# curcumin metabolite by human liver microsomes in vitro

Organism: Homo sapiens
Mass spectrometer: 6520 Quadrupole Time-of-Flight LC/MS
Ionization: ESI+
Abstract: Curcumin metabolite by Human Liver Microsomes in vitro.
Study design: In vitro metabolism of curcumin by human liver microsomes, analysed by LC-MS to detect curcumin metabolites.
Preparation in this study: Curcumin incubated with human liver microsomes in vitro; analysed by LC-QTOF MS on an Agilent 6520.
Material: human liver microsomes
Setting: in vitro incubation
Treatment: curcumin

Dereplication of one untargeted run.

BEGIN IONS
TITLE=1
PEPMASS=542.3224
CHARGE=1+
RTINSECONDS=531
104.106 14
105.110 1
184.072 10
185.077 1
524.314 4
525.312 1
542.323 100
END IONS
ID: Fragments are those of a lysophosphatidylcholine. Mass fits LPC 20:5, C28H48NO7P, as [M+H]+. The chain is known only by its carbons and double bonds.
Peak assignments: 104.106: C5H14NO+ | 524.314: C28H47NO6P+ (loss of H2O) | 542.323: precursor

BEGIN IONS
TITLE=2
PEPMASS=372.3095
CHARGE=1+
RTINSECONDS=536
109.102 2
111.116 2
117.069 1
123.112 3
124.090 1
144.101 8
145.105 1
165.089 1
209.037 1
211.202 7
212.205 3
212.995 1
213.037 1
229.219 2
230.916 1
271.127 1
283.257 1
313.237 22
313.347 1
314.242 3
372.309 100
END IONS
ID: Composition C21H42NO4+; not identified further. Confidence 0.97.
Peak assignments: 111.116: C8H15+ | 117.069: C9H9+ | 144.101: C7H14NO2+ | 313.237: C18H33O4+ (loss of C3H9N) | 372.309: precursor

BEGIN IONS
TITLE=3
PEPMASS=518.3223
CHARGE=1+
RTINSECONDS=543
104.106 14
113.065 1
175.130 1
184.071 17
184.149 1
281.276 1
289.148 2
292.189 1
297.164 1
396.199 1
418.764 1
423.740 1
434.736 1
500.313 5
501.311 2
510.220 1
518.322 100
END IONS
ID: No annotation.

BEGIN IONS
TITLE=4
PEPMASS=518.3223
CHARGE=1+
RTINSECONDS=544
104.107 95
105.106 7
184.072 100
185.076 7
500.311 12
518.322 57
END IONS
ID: Fragments are those of a lysophosphatidylcholine. Mass fits LPC 18:3, C26H48NO7P, as [M+H]+. The chain is known only by its carbons and double bonds.
Peak assignments: 104.107: C5H14NO+ | 500.311: C26H47NO6P+ (loss of H2O) | 518.322: precursor

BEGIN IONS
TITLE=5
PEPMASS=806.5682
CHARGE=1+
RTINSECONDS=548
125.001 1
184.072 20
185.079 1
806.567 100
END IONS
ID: phosphatidylcholine; PC 38:6; C46H80NO8P; [M+H]+. Sum composition; the individual chains are not resolved.
Peak assignments: 185.079: C9H13O4+ | 806.567: precursor

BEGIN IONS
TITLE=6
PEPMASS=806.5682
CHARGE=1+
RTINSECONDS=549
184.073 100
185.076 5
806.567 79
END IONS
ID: [M+H]+ of PC 38:6, C46H80NO8P (rule-based lipid annotation).

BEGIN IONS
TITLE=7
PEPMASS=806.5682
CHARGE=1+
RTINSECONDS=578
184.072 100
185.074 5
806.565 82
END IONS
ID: Fragments are those of a phosphatidylcholine. Mass fits PC 38:6, C46H80NO8P, as [M+H]+.

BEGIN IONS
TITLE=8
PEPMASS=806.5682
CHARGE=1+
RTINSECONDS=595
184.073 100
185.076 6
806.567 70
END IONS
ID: Likely formula C46H80NO8P ([M+H]+, ion C46H81NO8P+). Class: Glycerophospholipids. Confidence 0.92.
